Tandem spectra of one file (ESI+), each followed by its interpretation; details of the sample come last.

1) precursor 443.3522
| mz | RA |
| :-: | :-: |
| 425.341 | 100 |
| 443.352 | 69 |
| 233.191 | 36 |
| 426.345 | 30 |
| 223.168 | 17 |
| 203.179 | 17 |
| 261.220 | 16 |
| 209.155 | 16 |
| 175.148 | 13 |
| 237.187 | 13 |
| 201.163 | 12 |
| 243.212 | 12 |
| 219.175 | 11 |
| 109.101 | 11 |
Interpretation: Composition C29H47O3+; not identified further. Confidence 0.99. Elutes at 343 s.
Assigned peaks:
  109.101 C8H13+
  175.148 C13H19+
  201.163 C15H21+
  203.179 C15H23+
  209.155 C13H21O2+
  219.175 C15H23O+
  223.168 C14H23O2+
  233.191 C16H25O+
  243.212 C18H27+
  261.220 C18H29O+
  425.341 C29H45O2+ (H2O lost)
  443.352 C29H47O3+ (precursor)

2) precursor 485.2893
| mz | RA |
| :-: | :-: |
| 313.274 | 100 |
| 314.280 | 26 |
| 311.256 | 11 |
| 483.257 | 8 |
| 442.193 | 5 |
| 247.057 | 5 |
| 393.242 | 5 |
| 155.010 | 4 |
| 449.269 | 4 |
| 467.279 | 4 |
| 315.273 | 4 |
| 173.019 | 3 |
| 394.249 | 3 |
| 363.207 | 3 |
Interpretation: Level 3: C22H45O9P | [M+H]+ | LPG 16:0 or isomer. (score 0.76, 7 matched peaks). Elutes at 329 s.
Assigned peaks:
  155.010 C3H8O5P+
  247.057 C6H16O8P+
  313.274 C19H37O3+
  393.242 C19H38O6P+ (C3H8O3 lost)
  449.269 C22H42O7P+ (2 H2O lost)

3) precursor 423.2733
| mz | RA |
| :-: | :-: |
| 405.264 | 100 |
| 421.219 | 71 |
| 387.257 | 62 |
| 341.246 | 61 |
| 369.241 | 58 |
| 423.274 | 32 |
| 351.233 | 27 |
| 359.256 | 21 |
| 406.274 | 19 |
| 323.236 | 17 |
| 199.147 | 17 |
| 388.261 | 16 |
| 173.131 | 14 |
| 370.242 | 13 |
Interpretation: Composition C24H39O6+; not identified further. Another ion of the same compound would help confirm this. Confidence 0.91. Elutes at 251 s.
Assigned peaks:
  199.147 C15H19+
  323.236 C23H31O+
  341.246 C23H33O2+ (CH6O4 lost)
  351.233 C24H31O2+ (H8O4 lost)
  359.256 C23H35O3+ (CH2O2 + H2O lost)
  369.241 C24H33O3+ (3 H2O lost)
  405.264 C24H37O5+ (H2O lost)
  423.274 C24H39O6+ (precursor)

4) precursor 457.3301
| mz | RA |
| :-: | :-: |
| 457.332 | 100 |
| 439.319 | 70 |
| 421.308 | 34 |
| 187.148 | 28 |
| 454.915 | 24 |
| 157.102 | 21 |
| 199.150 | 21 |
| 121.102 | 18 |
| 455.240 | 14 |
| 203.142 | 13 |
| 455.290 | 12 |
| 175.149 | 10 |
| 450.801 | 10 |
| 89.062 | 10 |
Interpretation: Composition C29H45O4+; not identified further. Confidence 0.94. Elutes at 220 s.
Assigned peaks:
  121.102 C9H13+
  175.149 C13H19+
  187.148 C14H19+
  203.142 C14H19O+
  421.308 C29H41O2+ (2 H2O lost)
  439.319 C29H43O3+ (H2O lost)
  457.332 C29H45O4+ (precursor)

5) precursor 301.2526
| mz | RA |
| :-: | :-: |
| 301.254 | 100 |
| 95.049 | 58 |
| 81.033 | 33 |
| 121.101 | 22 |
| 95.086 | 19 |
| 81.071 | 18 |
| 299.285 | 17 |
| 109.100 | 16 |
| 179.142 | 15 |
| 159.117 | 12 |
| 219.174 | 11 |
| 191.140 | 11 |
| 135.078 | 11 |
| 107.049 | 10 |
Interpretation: Composition C21H33O+; not identified further. Confidence 0.95. Elutes at 423 s.
Assigned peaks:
  81.033 C5H5O+
  81.071 C6H9+
  95.049 C6H7O+
  95.086 C7H11+
  107.049 C7H7O+
  121.101 C9H13+
  159.117 C12H15+
  179.142 C12H19O+
  219.174 C15H23O+ (C6H10 lost)
  301.254 C21H33O+ (precursor)

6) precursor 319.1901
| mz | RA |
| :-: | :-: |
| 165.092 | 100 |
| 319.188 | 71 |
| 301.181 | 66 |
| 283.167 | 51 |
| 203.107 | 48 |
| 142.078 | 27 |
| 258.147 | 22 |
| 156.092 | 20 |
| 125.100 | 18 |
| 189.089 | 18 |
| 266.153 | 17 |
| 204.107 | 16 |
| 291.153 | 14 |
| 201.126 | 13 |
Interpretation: Composition C19H27O4+; not identified further. Confidence 0.99. Elutes at 279 s.
Assigned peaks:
  142.078 C11H10+•
  156.092 C12H12+•
  165.092 C10H13O2+
  201.126 C14H17O+
  203.107 C13H15O2+
  266.153 C15H22O4+•
  301.181 C19H25O3+ (H2O lost)
  319.188 C19H27O4+ (precursor)

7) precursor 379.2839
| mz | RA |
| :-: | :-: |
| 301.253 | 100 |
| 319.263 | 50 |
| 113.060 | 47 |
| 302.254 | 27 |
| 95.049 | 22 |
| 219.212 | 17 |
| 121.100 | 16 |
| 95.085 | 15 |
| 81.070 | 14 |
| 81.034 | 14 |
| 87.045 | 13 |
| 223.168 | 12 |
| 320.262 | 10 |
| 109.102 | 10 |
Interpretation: Composition C23H39O4+; not identified further. Confidence 1.00. Elutes at 429 s.
Assigned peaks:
  81.034 C5H5O+
  81.070 C6H9+
  87.045 C4H7O2+
  95.049 C6H7O+
  95.085 C7H11+
  109.102 C8H13+
  113.060 C6H9O2+
  121.100 C9H13+
  219.212 C16H27+
  301.253 C21H33O+ (C2H6O3 lost)
  319.263 C21H35O2+ (C2H4O2 lost)

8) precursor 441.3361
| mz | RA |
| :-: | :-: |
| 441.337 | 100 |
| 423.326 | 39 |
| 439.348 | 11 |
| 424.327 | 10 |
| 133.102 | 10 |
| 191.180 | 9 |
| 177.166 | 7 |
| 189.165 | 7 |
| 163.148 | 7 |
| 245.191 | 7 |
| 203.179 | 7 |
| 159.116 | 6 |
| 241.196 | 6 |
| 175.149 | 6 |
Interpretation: Best ion formula, uncertain: C29H45O3+. Confidence 0.53. Elutes at 315 s.
Assigned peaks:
  133.102 C10H13+
  159.116 C12H15+
  163.148 C12H19+
  175.149 C13H19+
  189.165 C14H21+
  191.180 C14H23+
  203.179 C15H23+
  241.196 C18H25+
  245.191 C17H25O+
  423.326 C29H43O2+ (H2O lost)
  441.337 C29H45O3+ (precursor)

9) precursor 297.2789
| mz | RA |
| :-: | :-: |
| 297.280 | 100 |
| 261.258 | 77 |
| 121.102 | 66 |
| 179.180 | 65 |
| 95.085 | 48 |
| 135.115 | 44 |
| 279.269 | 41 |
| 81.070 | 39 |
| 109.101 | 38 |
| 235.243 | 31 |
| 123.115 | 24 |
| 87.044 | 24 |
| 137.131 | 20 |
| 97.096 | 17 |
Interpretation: C19H37O2+; most likely C19H36O2 as [M+H]+. No structure assigned. Confidence 0.77. Elutes at 390 s.
Assigned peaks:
  81.070 C6H9+
  87.044 C4H7O2+
  95.085 C7H11+
  109.101 C8H13+
  121.102 C9H13+
  179.180 C13H23+
  235.243 C17H31+ (C2H6O2 lost)
  261.258 C19H33+ (2 H2O lost)
  279.269 C19H35O+ (H2O lost)
  297.280 C19H37O2+ (precursor)

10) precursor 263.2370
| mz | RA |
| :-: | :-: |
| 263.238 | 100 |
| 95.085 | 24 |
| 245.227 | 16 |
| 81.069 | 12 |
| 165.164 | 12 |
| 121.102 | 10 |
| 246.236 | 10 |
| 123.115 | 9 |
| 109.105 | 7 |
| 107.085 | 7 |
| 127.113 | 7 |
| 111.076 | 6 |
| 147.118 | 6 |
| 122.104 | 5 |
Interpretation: Composition C18H31O+; not identified further. Possibly formed in the source. Confidence 1.00. Elutes at 412 s.
Assigned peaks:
  81.069 C6H9+
  95.085 C7H11+
  107.085 C8H11+
  121.102 C9H13+
  147.118 C11H15+
  165.164 C12H21+ (C6H10O lost)
  245.227 C18H29+ (H2O lost)
  263.238 C18H31O+ (precursor)

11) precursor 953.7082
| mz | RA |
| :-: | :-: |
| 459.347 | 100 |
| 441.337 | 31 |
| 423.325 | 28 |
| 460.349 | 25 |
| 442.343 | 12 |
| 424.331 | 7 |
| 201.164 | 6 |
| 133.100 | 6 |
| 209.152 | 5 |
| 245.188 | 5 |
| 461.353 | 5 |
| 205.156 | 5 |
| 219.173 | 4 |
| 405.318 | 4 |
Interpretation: Composition C58H97O10+; not identified further. Confidence 0.95. Elutes at 304 s.
Assigned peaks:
  201.164 C15H21+
  209.152 C13H21O2+
  219.173 C15H23O+
  405.318 C22H45O6+
  423.325 C29H43O2+
  441.337 C29H45O3+
  459.347 C29H47O4+

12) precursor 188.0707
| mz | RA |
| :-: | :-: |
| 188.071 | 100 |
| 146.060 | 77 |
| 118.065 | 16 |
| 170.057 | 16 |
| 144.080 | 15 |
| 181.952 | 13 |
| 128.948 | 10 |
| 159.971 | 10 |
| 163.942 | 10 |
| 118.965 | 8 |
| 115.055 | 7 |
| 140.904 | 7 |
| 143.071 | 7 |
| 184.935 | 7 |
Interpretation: Composition C11H10NO2+; not identified further. Confidence 1.00. Elutes at 84 s.
Assigned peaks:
  115.055 C9H7+ (C2H3NO2 lost)
  118.065 C8H8N+ (C3H2O2 lost)
  144.080 C10H10N+ (CO2 lost)
  146.060 C9H8NO+ (C2H2O lost)
  188.071 C11H10NO2+ (precursor)

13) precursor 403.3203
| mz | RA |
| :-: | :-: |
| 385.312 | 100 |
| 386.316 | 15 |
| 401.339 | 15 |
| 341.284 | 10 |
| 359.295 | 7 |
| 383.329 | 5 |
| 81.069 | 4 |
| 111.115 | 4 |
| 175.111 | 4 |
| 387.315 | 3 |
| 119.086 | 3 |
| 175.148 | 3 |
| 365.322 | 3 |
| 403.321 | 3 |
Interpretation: Composition C26H43O3+; not identified further. Confidence 0.98. Elutes at 484 s.
Assigned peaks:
  341.284 C24H37O+ (C2H6O2 lost)
  359.295 C24H39O2+ (C2H4O lost)
  385.312 C26H41O2+ (H2O lost)
  403.321 C26H43O3+ (precursor)

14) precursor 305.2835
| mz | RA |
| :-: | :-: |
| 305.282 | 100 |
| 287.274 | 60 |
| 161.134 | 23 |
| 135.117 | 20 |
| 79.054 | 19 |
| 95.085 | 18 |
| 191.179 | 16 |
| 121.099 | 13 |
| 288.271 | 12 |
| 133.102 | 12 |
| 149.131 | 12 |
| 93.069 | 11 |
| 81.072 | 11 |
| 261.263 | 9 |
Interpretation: Composition C21H37O+; not identified further. Confidence 0.99. Elutes at 398 s.
Assigned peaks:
  79.054 C6H7+
  95.085 C7H11+
  133.102 C10H13+
  135.117 C10H15+
  191.179 C14H23+
  287.274 C21H35+ (H2O lost)
  305.282 C21H37O+ (precursor)
Candidates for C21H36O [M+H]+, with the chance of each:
  CCC1CCC2C3CCC4CC(O)CCC4(C)C3CCC12C 19%
  CCC1CCC2C3CCC4CCCC(O)C4(C)C3CCC12C 14%
  CC1CCC2(C)C(C1)C(O)CC1C3CC(C)CC3(C)CCC12 5%
  other 62%

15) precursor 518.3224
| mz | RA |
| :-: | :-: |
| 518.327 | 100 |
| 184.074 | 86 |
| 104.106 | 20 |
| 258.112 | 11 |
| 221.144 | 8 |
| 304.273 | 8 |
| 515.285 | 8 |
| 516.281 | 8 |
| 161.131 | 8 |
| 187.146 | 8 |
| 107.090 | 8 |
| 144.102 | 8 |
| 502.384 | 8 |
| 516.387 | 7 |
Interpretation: Fragments are those of a lysophosphatidylcholine. Mass fits LPC 18:3, C26H48NO7P, as [M+H]+. Elutes at 322 s.
Assigned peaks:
  104.106 C5H14NO+
  144.102 C7H14NO2+
  258.112 C15H16NO3+
  518.327 C26H49NO7P+ (precursor)

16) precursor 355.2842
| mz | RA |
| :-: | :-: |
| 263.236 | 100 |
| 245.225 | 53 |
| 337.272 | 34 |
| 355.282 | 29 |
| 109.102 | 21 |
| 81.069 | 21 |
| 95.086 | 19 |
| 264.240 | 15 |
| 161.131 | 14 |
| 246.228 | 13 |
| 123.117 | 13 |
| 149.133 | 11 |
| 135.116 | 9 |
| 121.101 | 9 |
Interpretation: C21H38O4, seen as [M+H]+: MG 18:2. The chain is known only by its carbons and double bonds. Elutes at 413 s.
Assigned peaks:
  81.069 C6H9+
  95.086 C7H11+
  121.101 C9H13+
  123.117 C9H15+
  135.116 C10H15+
  149.133 C11H17+
  263.236 C18H31O+ (C3H8O3 lost)
  337.272 C21H37O3+ (H2O lost)
  355.282 C21H39O4+ (precursor)

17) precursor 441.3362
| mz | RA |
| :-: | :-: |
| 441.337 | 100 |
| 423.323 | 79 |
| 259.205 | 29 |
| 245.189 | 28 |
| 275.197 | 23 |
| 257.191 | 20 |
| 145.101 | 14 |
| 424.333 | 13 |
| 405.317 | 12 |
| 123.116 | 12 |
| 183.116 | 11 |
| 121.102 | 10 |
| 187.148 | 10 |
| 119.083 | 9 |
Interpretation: Composition C29H45O3+; not identified further. Confidence 0.99. Elutes at 279 s.
Assigned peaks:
  123.116 C9H15+
  145.101 C11H13+
  183.116 C14H15+
  187.148 C14H19+
  245.189 C17H25O+
  257.191 C18H25O+
  259.205 C18H27O+
  405.317 C29H41O+ (2 H2O lost)
  423.323 C29H43O2+ (H2O lost)
  424.333 C29H44O2+•
  441.337 C29H45O3+ (precursor)

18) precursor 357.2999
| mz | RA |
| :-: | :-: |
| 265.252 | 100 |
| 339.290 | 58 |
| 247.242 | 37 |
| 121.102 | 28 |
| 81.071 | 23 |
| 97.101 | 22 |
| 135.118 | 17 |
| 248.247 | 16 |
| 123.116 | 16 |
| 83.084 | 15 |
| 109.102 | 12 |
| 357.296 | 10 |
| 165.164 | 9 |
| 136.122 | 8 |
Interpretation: Level 3: C21H40O4 | [M+H]+ | MG 18:1 or isomer. The chain is known only by its carbons and double bonds. Elutes at 437 s.
Assigned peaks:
  81.071 C6H9+
  97.101 C7H13+
  109.102 C8H13+
  121.102 C9H13+
  123.116 C9H15+
  165.164 C12H21+
  247.242 C18H31+
  265.252 C18H33O+ (C3H8O3 lost)
  339.290 C21H39O3+ (H2O lost)
  357.296 C21H41O4+ (precursor)

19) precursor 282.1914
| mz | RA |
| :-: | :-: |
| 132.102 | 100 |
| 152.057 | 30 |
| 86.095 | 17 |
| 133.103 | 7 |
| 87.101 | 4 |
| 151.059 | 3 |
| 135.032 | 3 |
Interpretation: C12H28NO6+; most likely C12H27NO6 as [M+H]+. No structure assigned. Confidence 0.93. Elutes at 31 s.
Assigned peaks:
  86.095 C5H12N+
  132.102 C6H14NO2+
Candidates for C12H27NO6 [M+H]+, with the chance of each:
  OCCOCCOCCOCCN(CCO)CCO 12%
  OCCOCCNCCOCCOCCOCCO 6%
  other 82%

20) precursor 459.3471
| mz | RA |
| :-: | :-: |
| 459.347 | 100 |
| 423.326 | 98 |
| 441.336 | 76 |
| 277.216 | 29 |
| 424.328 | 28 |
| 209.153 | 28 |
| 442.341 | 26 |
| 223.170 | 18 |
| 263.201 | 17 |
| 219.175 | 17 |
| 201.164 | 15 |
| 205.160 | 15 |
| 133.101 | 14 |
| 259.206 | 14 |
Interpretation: Composition C29H47O4+; not identified further. Confidence 1.00. Elutes at 304 s.
Assigned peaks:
  133.101 C10H13+
  201.164 C15H21+
  205.160 C14H21O+
  209.153 C13H21O2+
  219.175 C15H23O+
  223.170 C14H23O2+
  259.206 C18H27O+
  263.201 C17H27O2+
  277.216 C18H29O2+
  423.326 C29H43O2+ (2 H2O lost)
  441.336 C29H45O3+ (H2O lost)
  459.347 C29H47O4+ (precursor)

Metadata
Organism or sample type: Homo sapiens
Instrument: maXis
Study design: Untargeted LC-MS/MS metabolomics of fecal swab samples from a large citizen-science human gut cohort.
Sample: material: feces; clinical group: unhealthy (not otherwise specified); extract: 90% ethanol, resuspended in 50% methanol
Title: AmericanGut3K dataset
Tags: Fecal
Accession: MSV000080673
